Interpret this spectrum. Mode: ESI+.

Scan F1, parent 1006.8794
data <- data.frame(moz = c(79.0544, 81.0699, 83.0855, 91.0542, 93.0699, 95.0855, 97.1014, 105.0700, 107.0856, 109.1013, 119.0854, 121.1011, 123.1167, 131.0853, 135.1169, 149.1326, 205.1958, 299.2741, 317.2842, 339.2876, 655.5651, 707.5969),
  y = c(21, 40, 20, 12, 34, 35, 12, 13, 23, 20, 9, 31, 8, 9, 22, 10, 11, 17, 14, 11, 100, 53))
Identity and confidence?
[M+NH4]+ of TG 62:7, C65H112O6 (rule-based lipid annotation). Only the total of carbons and double bonds is known. RT = 11.0 min Collision energy 30.
Peaks:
- 79.0544 C6H7+
- 81.0699 C6H9+
- 83.0855 C6H11+
- 91.0542 C7H7+
- 93.0699 C7H9+
- 95.0855 C7H11+
- 97.1014 C7H13+
- 105.0700 C8H9+
- 107.0856 C8H11+
- 109.1013 C8H13+
- 119.0854 C9H11+
- 121.1011 C9H13+
- 123.1167 C9H15+
- 131.0853 C10H11+
- 135.1169 C10H15+
- 149.1326 C11H17+
- 205.1958 C15H25+
- 299.2741 C22H35+
- 317.2842 C22H37O+
- 655.5651 C43H75O4+
- 707.5969 C47H79O4+

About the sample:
Species: Homo sapiens
Mass spectrometer: Thermo Q Exactive HF hybrid Orbitrap
Study design: Human iPSC-derived cardiomyocytes with HADHA mutation or knockout were compared with wild type after fatty acid supplementation. Untargeted lipidomics was used to study fatty acid oxidation defects and cardiolipin remodeling.
Treatment: fatty acid supplementation
Material: iPSC-derived cardiomyocytes
Time: 6 days
Mass range: lowmz
Genotype: HADHA mutant
Method: reversed phase C18, positive mode
Title: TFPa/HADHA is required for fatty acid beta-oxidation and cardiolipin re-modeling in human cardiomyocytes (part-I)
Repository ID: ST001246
